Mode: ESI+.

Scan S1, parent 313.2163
[254.2003,5] [253.1957,100] [C19H25+ (loss of C2H4O2)] [211.1480,7] [C16H19+ (loss of C5H10O2)] [211.0260,5] [185.0964,23] [C13H13O+ (loss of C8H16O)] [173.1325,11] [C13H17+ (loss of C8H12O2)] [171.1161,7] [C13H15+ (loss of C8H14O2)] [159.1171,38] [C12H15+ (loss of C9H14O2)] [155.0447,5] [147.1167,5] [C11H15+ (loss of C10H14O2)] [145.1019,7] [C11H13+ (loss of C10H16O2)] [140.1012,6] [95.0860,6] [C7H11+] [57.0705,6] [C4H9+]
Composition C21H29O2+; not identified further. (p = 1.00). Elutes at 6.3 min.

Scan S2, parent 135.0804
[135.0806,100] [C9H11O+ precursor] [117.0704,1] [115.0547,1] [109.0651,2] [C7H9O+ (loss of C2H2)] [108.0892,1] [107.0857,17] [C8H11+ (loss of CO)] [107.0492,1] [C7H7O+ (loss of C2H4)] [105.0702,7] [C8H9+ (loss of CH2O)] [93.0700,2] [C7H9+ (loss of C2H2O)] [91.0544,12] [C7H7+ (loss of C2H4O)] [79.0545,14] [C6H7+ (loss of C3H4O)] [67.0546,1] [C5H7+ (loss of C4H4O)] [65.0391,2] [C5H5+ (loss of C4H6O)]
Composition C9H11O+; not identified further. (p = 1.00). Elutes at 5.6 min.

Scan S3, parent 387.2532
[387.2522,86] [C24H35O4+ precursor] [370.2475,12] [369.2426,100] [C24H33O3+ (loss of H2O)] [351.2333,77] [C24H31O2+ (loss of 2 H2O)] [333.2209,23] [C24H29O+ (loss of 3 H2O)] [175.1122,20] [C12H15O+] [159.1175,28] [C12H15+] [157.1014,23] [C12H13+] [145.1015,25] [C11H13+] [121.1015,12] [C9H13+] [119.0856,20] [C9H11+] [105.0702,20] [C8H9+] [95.0856,22] [C7H11+] [81.0701,20] [C6H9+]
Composition C24H35O4+; not identified further. Likely class: Steroids and steroid derivatives. (p = 1.00). Elutes at 4.6 min.
Possible structures (probability): 0.07 CC(C=CC(=O)O)C1CCC2C3C(=O)C=C4CC(O)CCC4(C)C3CCC12C as [M+H]+ (in silico) | 0.04 12alpha-hydroxy-3-oxochola-4,6-dien-24-oate, CC(CCC(=O)O)C1CCC2C3C=CC4=CC(=O)CCC4(C)C3CC(O)C12C as [M+H]+ | 0.04 2beta,3beta-Dihydroxy-6-oxo-5alpha-chol-7-en-24-oic acid, CC(CCC(=O)O)C1CCC2C3=CC(=O)C4CC(O)C(O)CC4(C)C3CCC21C as [M+H-H2O]+ | 0.04 CC(C=CC(=O)O)C1CCC2C3CC(=O)C4CC(=O)CCC4(C)C3CCC12C as [M+H]+ (in silico) | 0.81 not listed

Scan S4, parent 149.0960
[149.0965,100] [C10H13O+ precursor] [121.1014,22] [C9H13+ (loss of CO)] [121.0286,19] [107.0854,20] [C8H11+ (loss of C2H2O)] [105.0337,7] [C7H5O+ (loss of C3H8)] [93.0702,25] [C7H9+ (loss of C3H4O)] [91.0546,6] [C7H7+ (loss of C3H6O)] [81.0703,7] [C6H9+ (loss of C4H4O)] [80.9478,5] [79.0543,5] [C6H7+ (loss of C4H6O)]
Composition C10H13O+; not identified further. (p = 1.00). Elutes at 6.3 min.

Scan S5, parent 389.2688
[389.2695,23] [C24H37O4+ precursor] [371.2571,37] [C24H35O3+ (loss of H2O)] [296.0160,7] [191.1068,48] [C12H15O2+ (loss of C12H22O2)] [189.0901,10] [177.0911,100] [C11H13O2+] [175.0760,26] [C11H11O2+] [163.0757,32] [C10H11O2+] [149.0599,25] [C9H9O2+] [137.0597,87] [C8H9O2+] [95.0855,9] [C7H11+] [83.0859,7] [C6H11+] [81.0702,9] [C6H9+] [69.0703,13] [C5H9+]
Composition C24H37O4+; not identified further. (p = 0.99). Elutes at 6.0 min.

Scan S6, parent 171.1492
[171.1493,100] [C9H19N2O+ precursor] [148.9772,22] [130.9665,10] [107.9502,3] [106.9628,3] [100.1120,3] [C6H14N+ (loss of C3H5NO)] [89.9400,4] [89.0710,72] [C3H9N2O+ (loss of C6H10)] [88.9528,20] [83.0858,14] [C6H11+ (loss of C3H8N2O)] [72.9374,3] [72.0447,50] [C3H6NO+ (loss of C6H13N)] [68.0974,2] [55.0547,3] [C4H7+ (loss of C5H12N2O)]
Composition C9H19N2O+; not identified further. (p = 0.96). Elutes at 6.5 min.
Possible structures for C9H18N2O [M+H]+ (probability): 0.37 3-Cyclohexyl-1,1-dimethylurea, CN(C)C(=O)NC1CCCCC1 | 0.63 not listed

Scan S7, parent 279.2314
[279.2332,92] [C18H31O2+ precursor] [261.2214,16] [C18H29O+ (loss of H2O)] [135.1169,16] [C10H15+ (loss of C8H16O2)] [123.1171,31] [C9H15+ (loss of C9H16O2)] [113.0960,28] [C7H13O+ (loss of C11H18O)] [109.1014,66] [C8H13+ (loss of C10H18O2)] [99.0805,27] [C6H11O+ (loss of C12H20O)] [95.0856,100] [C7H11+ (loss of C11H20O2)] [93.0699,15] [C7H9+ (loss of C11H22O2)] [85.1016,14] [C6H13+ (loss of C12H18O2)] [81.0702,97] [C6H9+ (loss of C12H22O2)] [80.9482,30] [71.0858,29] [C5H11+] [67.0547,56] [C5H7+]
Composition C18H31O2+; not identified further. Likely class: Fatty Acyls. (p = 1.00). Elutes at 5.5 min.

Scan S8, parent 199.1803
[199.1807,34] [C11H23N2O+ precursor] [158.1543,26] [C9H20NO+ (loss of C2H3N)] [135.9712,14] [134.9728,10] [117.9595,57] [116.9619,10] [115.9640,7] [100.0755,33] [C5H10NO+ (loss of C6H13N)] [92.0579,8] [91.9114,4] [91.0544,48] [C7H7+ (loss of C4H16N2O)] [90.9768,47] [74.0968,100] [C4H12N+ (loss of C7H11NO)]
C11H23N2O+; most likely C11H22N2O as [M+H]+. No structure assigned. Likely class: Organic carbonic acids and derivatives. (p = 0.93). Elutes at 6.7 min.
Possible structures for C11H22N2O [M+H]+ (probability): 0.38 3-cyclohexyl-1,1-diethylurea, CCN(CC)C(=O)NC1CCCCC1 | 0.62 not listed

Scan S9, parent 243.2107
[243.2106,100] [C18H27+ precursor] [197.1326,8] [187.1476,16] [C14H19+ (loss of C4H8)] [173.1323,10] [C13H17+ (loss of C5H10)] [161.1334,7] [C12H17+ (loss of C6H10)] [159.1166,14] [C12H15+ (loss of C6H12)] [147.1172,14] [C11H15+ (loss of C7H12)] [145.1010,28] [C11H13+ (loss of C7H14)] [141.9470,6] [138.9892,6] [109.1007,9] [C8H13+ (loss of C10H14)] [95.0858,6] [C7H11+ (loss of C11H16)]
Composition C18H27+; not identified further. (p = 0.99). Elutes at 6.3 min.

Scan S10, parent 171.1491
[171.1495,100] [C9H19N2O+ precursor] [147.9181,2] [119.8417,2] [95.0855,2] [89.0711,89] [C3H9N2O+ (loss of C6H10)] [83.0857,16] [C6H11+ (loss of C3H8N2O)] [72.0447,63] [C3H6NO+ (loss of C6H13N)] [55.0546,4] [C4H7+ (loss of C5H12N2O)]
C9H19N2O+; most likely C9H18N2O as [M+H]+. No structure assigned. (p = 0.90). Elutes at 11.5 min.
Possible structures for C9H18N2O [M+H]+ (probability): 0.28 3-Cyclohexyl-1,1-dimethylurea, CN(C)C(=O)NC1CCCCC1 | 0.72 not listed

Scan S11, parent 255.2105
[255.2110,100] [C19H27+ precursor] [209.1325,8] [199.1489,8] [C15H19+ (loss of C4H8)] [173.1327,12] [C13H17+ (loss of C6H10)] [159.1168,21] [C12H15+ (loss of C7H12)] [147.1171,9] [C11H15+ (loss of C8H12)] [145.1015,13] [C11H13+ (loss of C8H14)] [135.1174,4] [C10H15+ (loss of C9H12)] [131.0858,9] [C10H11+ (loss of C9H16)] [119.0858,4] [C9H11+ (loss of C10H16)] [109.1013,11] [C8H13+ (loss of C11H14)] [107.0857,4] [C8H11+ (loss of C11H16)] [83.0858,4] [C6H11+ (loss of C13H16)] [81.0701,5] [C6H9+ (loss of C13H18)]
Composition C19H27+; not identified further. (p = 1.00). Elutes at 4.5 min.
Possible structures for C19H30O2 [M+H-2H2O]+ (probability): 0.07 CC12C=CCC1C1C(O)CC3CC(O)CCC3(C)C1CC2 | 0.05 CC12C=CC3C(CCC4CC(O)CCC43C)C1CCC2O | 0.03 Cetadiol, CC12CCC3C(CC=C4CC(O)CCC43C)C1CC(O)C2 | 0.85 not listed

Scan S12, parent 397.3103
[397.3107,100] [C27H41O2+ precursor] [255.2113,8] [C19H27+ (loss of C8H14O2)] [241.1956,9] [C18H25+ (loss of C9H16O2)] [227.1796,9] [C17H23+ (loss of C10H18O2)] [213.1640,13] [C16H21+ (loss of C11H20O2)] [159.1171,18] [C12H15+] [147.1171,10] [C11H15+] [145.1013,17] [C11H13+] [133.1013,13] [C10H13+] [107.0856,10] [C8H11+] [105.0700,9] [C8H9+] [97.1012,9] [C7H13+] [95.0857,13] [C7H11+] [81.0700,10] [C6H9+]
Composition C27H41O2+; not identified further. Likely class: Steroids and steroid derivatives. (p = 1.00). Elutes at 5.8 min.

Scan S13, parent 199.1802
[199.1811,34] [C11H23N2O+ precursor] [178.9092,4] [158.1549,21] [C9H20NO+ (loss of C2H3N)] [135.9707,10] [134.9732,20] [117.9599,38] [116.9710,4] [116.9625,19] [102.0916,4] [100.0760,36] [C5H10NO+ (loss of C6H13N)] [92.0581,10] [91.0544,44] [C7H7+ (loss of C4H16N2O)] [90.9771,25] [74.0968,100] [C4H12N+ (loss of C7H11NO)]
C11H23N2O+; most likely C11H22N2O as [M+H]+. No structure assigned. Likely class: Organic carbonic acids and derivatives. (p = 0.92). Elutes at 6.2 min.
Possible structures for C11H22N2O [M+H]+ (probability): 0.38 3-cyclohexyl-1,1-diethylurea, CCN(CC)C(=O)NC1CCCCC1 | 0.62 not listed

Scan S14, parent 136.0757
[136.0759,100] [C8H10NO+ precursor] [126.0550,6] [109.1012,3] [109.0650,3] [C7H9O+ (loss of HCN)] [108.0808,5] [C7H10N+ (loss of CO)] [107.0858,2] [95.0858,5] [95.0493,3] [C6H7O+ (loss of C2H3N)] [93.0700,13] [C7H9+ (loss of HNCO)] [91.0544,16] [C7H7+ (loss of CH3NO)] [81.0700,5] [C6H9+ (loss of C2HNO)] [79.0546,3] [C6H7+ (loss of C2H3NO)] [67.0547,4] [C5H7+ (loss of C3H3NO)] [53.0391,4] [C4H5+ (loss of C4H5NO)]
Composition C8H10NO+; not identified further. (p = 1.00). Elutes at 3.3 min.

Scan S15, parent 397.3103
[397.3106,100] [C27H41O2+ precursor] [379.2999,25] [C27H39O+ (loss of H2O)] [271.2062,16] [C19H27O+ (loss of C8H14O)] [201.1644,15] [C15H21+ (loss of C12H20O2)] [161.1328,16] [C12H17+] [159.1169,15] [C12H15+] [147.1169,15] [C11H15+] [145.1013,18] [C11H13+] [119.0854,9] [C9H11+] [109.1012,29] [C8H13+] [105.0700,16] [C8H9+] [97.1012,9] [C7H13+] [95.0857,24] [C7H11+] [81.0700,26] [C6H9+]
Composition C27H41O2+; not identified further. Likely class: Steroids and steroid derivatives. (p = 1.00). Elutes at 6.3 min.

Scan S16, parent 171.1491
[171.1493,100] [C9H19N2O+ precursor] [129.9659,2] [116.9715,3] [95.8597,2] [89.0711,96] [C3H9N2O+ (loss of C6H10)] [83.0856,18] [C6H11+ (loss of C3H8N2O)] [72.0448,59] [C3H6NO+ (loss of C6H13N)] [55.0548,2]
C9H19N2O+; most likely C9H18N2O as [M+H]+. No structure assigned. (p = 0.90). Elutes at 10.0 min.
Possible structures for C9H18N2O [M+H]+ (probability): 0.28 3-Cyclohexyl-1,1-dimethylurea, CN(C)C(=O)NC1CCCCC1 | 0.72 not listed

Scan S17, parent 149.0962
[149.0963,100] [C10H13O+ precursor] [123.0805,1] [C8H11O+ (loss of C2H2)] [122.1046,1] [121.1013,16] [C9H13+ (loss of CO)] [119.0857,1] [C9H11+ (loss of CH2O)] [107.0857,1] [C8H11+ (loss of C2H2O)] [105.0701,6] [C8H9+ (loss of C2H4O)] [105.0337,14] [C7H5O+ (loss of C3H8)] [93.0700,15] [C7H9+ (loss of C3H4O)] [91.0543,3] [C7H7+ (loss of C3H6O)] [81.0702,1] [C6H9+ (loss of C4H4O)] [79.0545,3] [C6H7+ (loss of C4H6O)]
Composition C10H13O+; not identified further. (p = 1.00). Elutes at 5.8 min.

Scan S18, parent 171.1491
[171.1493,100] [C9H19N2O+ precursor] [100.8552,2] [92.1143,2] [89.0710,77] [C3H9N2O+ (loss of C6H10)] [83.0858,17] [C6H11+ (loss of C3H8N2O)] [72.0447,59] [C3H6NO+ (loss of C6H13N)] [55.0547,4] [C4H7+ (loss of C5H12N2O)]
C9H19N2O+; most likely C9H18N2O as [M+H]+. No structure assigned. (p = 0.91). Elutes at 11.0 min.
Possible structures for C9H18N2O [M+H]+ (probability): 0.28 3-Cyclohexyl-1,1-dimethylurea, CN(C)C(=O)NC1CCCCC1 | 0.72 not listed

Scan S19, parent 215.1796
[215.1799,100] [C16H23+ precursor] [173.1330,8] [C13H17+ (loss of C3H6)] [159.1171,15] [C12H15+ (loss of C4H8)] [147.1170,4] [C11H15+ (loss of C5H8)] [145.1014,12] [C11H13+ (loss of C5H10)] [133.1013,14] [C10H13+ (loss of C6H10)] [121.1013,9] [C9H13+ (loss of C7H10)] [119.0857,12] [C9H11+ (loss of C7H12)] [109.1014,5] [C8H13+ (loss of C8H10)] [107.0857,10] [C8H11+ (loss of C8H12)] [105.0700,10] [C8H9+ (loss of C8H14)] [95.0857,9] [C7H11+ (loss of C9H12)] [93.0701,5] [C7H9+ (loss of C9H14)] [81.0702,5] [C6H9+ (loss of C10H14)]
Composition C16H23+; not identified further. (p = 1.00). Elutes at 5.7 min.

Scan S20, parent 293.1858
[293.1848,5] [C16H25N2O3+ precursor] [275.1763,4] [C16H23N2O2+ (loss of H2O)] [169.1054,4] [168.1021,100] [C9H14NO2+ (loss of C7H11NO)] [150.0916,14] [C9H12NO+ (loss of C7H13NO2)] [126.0915,7] [C7H12NO+ (loss of C9H13NO2)] [108.0809,34] [C7H10N+ (loss of C9H15NO3)] [83.0858,5] [C6H11+]
Composition C16H25N2O3+; not identified further. (p = 0.98). Elutes at 4.9 min.

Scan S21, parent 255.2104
[255.2107,31] [C19H27+ precursor] [213.0370,8] [202.8981,6] [199.1479,8] [C15H19+ (loss of C4H8)] [195.1376,9] [185.1326,49] [C14H17+ (loss of C5H10)] [173.1327,100] [C13H17+ (loss of C6H10)] [159.1170,30] [C12H15+ (loss of C7H12)] [143.0852,9] [C11H11+ (loss of C8H16)] [133.1012,8] [C10H13+ (loss of C9H14)] [131.0857,24] [C10H11+ (loss of C9H16)] [109.1013,9] [C8H13+ (loss of C11H14)] [100.0545,6] [81.0703,6] [C6H9+ (loss of C13H18)]
Composition C19H27+; not identified further. (p = 1.00). Elutes at 7.0 min.
Possible structures (probability): 0.30 18-Norabieta-8,11,13-trien-4-ol, CC(C)c1ccc2c(c1)CCC1C(C)(O)CCCC21C as [M+H-H2O]+ | 0.17 C=C1CCCC2(C)c3ccc(C(C)C)cc3CCC12 as [M+H]+ | 0.04 CC1=CCC2(C)c3ccc(C(C)C)cc3CCC2C1 as [M+H]+ | 0.49 not listed

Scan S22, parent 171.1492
[171.1493,100] [C9H19N2O+ precursor] [163.8119,2] [99.8671,2] [89.0711,76] [C3H9N2O+ (loss of C6H10)] [83.0857,15] [C6H11+ (loss of C3H8N2O)] [72.0448,56] [C3H6NO+ (loss of C6H13N)] [55.0548,2]
C9H19N2O+; most likely C9H18N2O as [M+H]+. No structure assigned. (p = 0.90). Elutes at 10.5 min.
Possible structures for C9H18N2O [M+H]+ (probability): 0.28 3-Cyclohexyl-1,1-dimethylurea, CN(C)C(=O)NC1CCCCC1 | 0.72 not listed

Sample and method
Organism or sample type: Rattus norvegicus
Mass spectrometer: Q Exactive
Preparation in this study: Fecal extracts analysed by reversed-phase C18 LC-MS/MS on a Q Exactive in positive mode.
This injection: material: feces; treatment: prebiotic diet; setting: normal light-dark cycle
Data set: ONR Primary - Rat - fecal
